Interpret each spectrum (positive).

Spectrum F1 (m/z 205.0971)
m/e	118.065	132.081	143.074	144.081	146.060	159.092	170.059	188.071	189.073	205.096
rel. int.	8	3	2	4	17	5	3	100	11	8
label	C8H8N+ (loss of C3H5NO2)	C9H10N+ (loss of C2H3NO2)	-	C10H10N+ (loss of CH3NO2)	C9H8NO+ (loss of C2H5NO)	C10H11N2+ (loss of CH2O2)	C11H8NO+ (loss of H2O + NH3)	C11H10NO2+ (loss of NH3)	-	C11H13N2O2+ precursor
Interpretation: Neutral formula C11H12N2O2 ([M+H]+); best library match Tryptophan, SMILES NC(Cc1c[nH]c2ccccc12)C(=O)O. Could also be O=C(O)CNCc1c[nH]c2ccccc12. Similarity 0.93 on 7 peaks. Retention 0.9 min.

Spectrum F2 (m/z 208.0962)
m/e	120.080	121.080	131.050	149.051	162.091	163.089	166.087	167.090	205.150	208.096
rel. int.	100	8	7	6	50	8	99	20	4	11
label	-	-	-	-	C10H12NO+ (loss of CH2O2)	-	C9H12NO2+ (loss of C2H2O)	-	-	C11H14NO3+ precursor
Interpretation: Level 2: N-acetylphenylalanine | C11H13NO3 | [M+H]+ | CC(=O)NC(Cc1ccccc1)C(=O)O. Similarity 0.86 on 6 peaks. Retention 2.5 min.

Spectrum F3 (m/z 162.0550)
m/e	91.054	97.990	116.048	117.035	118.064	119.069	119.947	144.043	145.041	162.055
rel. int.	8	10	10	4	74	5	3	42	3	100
label	C7H7+ (loss of C2HNO2)	-	-	-	C8H8N+ (loss of CO2)	-	-	C9H6NO+ (loss of H2O)	-	C9H8NO2+ precursor
Interpretation: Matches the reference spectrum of Indole-3-carboxylic acid. Formula C9H7NO2, ion [M+H]+, structure O=C(O)c1c[nH]c2ccccc12. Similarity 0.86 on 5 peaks. Retention 2.6 min.

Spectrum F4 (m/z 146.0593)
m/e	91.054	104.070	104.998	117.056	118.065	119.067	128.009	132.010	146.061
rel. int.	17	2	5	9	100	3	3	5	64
label	C7H7+ (loss of C2HNO)	-	-	-	C8H8N+ (loss of CO)	-	-	-	C9H8NO+ precursor
Interpretation: The ion is C9H8NO+. (p = 1.00). Retention 2.6 min.

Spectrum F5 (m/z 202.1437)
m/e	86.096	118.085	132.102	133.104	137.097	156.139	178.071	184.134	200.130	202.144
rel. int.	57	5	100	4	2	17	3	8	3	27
label	C5H12N+	-	C6H14NO2+ (loss of C4H6O)	-	-	C9H18NO+ (loss of CH2O2)	-	C10H18NO2+ (loss of H2O)	-	C10H20NO3+ precursor
Interpretation: Likely formula C10H19NO3 ([M+H]+, ion C10H20NO3+). (p = 0.82). Retention 2.8 min.
Ranked candidates for C10H19NO3 [M+H]+: 0.06 3-methyl-2-(2-methylpropanoylamino)pentanoic acid, CCC(C)C(NC(=O)C(C)C)C(=O)O | 0.04 C4:0 N-Acyl Leucine, CCCC(=O)NC(CC(C)C)C(=O)O | 0.90 none of these

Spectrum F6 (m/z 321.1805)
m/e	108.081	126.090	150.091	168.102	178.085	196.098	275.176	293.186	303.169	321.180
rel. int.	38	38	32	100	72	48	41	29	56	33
label	C7H10N+	C7H12NO+	C9H12NO+	C9H14NO2+	C10H12NO2+	-	C16H23N2O2+ (loss of CH2O2)	C16H25N2O3+ (loss of CO)	C17H23N2O3+ (loss of H2O)	C17H25N2O4+ precursor
Interpretation: Likely formula C17H24N2O4 ([M+H]+, ion C17H25N2O4+). (p = 0.90). Retention 2.8 min.

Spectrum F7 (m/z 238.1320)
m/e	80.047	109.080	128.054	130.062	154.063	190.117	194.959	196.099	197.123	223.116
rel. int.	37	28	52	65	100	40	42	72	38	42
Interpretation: Not annotated. Retention 3.1 min.

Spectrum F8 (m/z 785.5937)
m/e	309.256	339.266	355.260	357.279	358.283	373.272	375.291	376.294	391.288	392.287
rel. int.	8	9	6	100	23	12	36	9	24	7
label	C23H33+	-	-	C24H37O2+	-	C24H37O3+	-	-	-	-
Interpretation: The ion is C48H81O8+. Likely class: Steroids and steroid derivatives. (p = 1.00). Retention 3.8 min.

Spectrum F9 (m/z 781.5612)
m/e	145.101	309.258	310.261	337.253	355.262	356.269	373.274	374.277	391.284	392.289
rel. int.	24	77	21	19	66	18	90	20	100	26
label	C11H13+	C23H33+	-	C24H33O+	C24H35O2+	-	C24H37O3+	-	C24H39O4+	-
Interpretation: The ion is C48H77O8+. Likely class: Steroids and steroid derivatives. (p = 1.00). Retention 3.9 min.

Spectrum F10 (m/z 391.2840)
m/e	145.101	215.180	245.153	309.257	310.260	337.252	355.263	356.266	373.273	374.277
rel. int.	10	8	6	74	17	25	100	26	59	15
label	C11H13+	C16H23+	C16H21O2+	C23H33+ (loss of CH6O4)	-	C24H33O+ (loss of 3 H2O)	C24H35O2+ (loss of 2 H2O)	-	C24H37O3+ (loss of H2O)	-
Interpretation: 12-Ketolithocholic acid, C24H38O4, [M+H]+, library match (level 2). SMILES CC(CCC(=O)O)C1CCC2C3CCC4CC(O)CCC4(C)C3CC(=O)C12C Co-elutes with F8, which gives this ion as a fragment: possibly formed in the source. Retention 3.9 min.

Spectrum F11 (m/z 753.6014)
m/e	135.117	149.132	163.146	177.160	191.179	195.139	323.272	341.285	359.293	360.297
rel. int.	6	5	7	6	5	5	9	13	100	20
label	C10H15+	C11H17+	-	-	C14H23+	-	C24H35+	C24H37O+	C24H39O2+	-
Interpretation: The ion is C48H81O6+. (p = 1.00). Retention 5.2 min.

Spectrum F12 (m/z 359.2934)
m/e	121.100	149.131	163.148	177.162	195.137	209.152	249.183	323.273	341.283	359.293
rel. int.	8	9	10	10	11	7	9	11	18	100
label	C9H13+	-	C12H19+	-	C12H19O2+	-	-	C24H35+ (loss of 2 H2O)	C24H37O+ (loss of H2O)	C24H39O2+ precursor
Interpretation: The ion is C24H39O2+. (p = 1.00). Retention 5.2 min.

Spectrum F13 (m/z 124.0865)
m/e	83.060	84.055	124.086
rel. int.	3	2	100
label	C4H7N2+ (loss of C2H3N)	C3H6N3+ (loss of C3H4)	C6H10N3+ precursor
Interpretation: The ion is C6H10N3+. (p = 1.00). Retention 9.6 min.

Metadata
Organism: Homo sapiens
Instrument: maXis
Clinical group: healthy
Material: feces
Method: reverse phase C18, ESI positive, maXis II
Extract: methanol-water (1:1)
Project: twin study
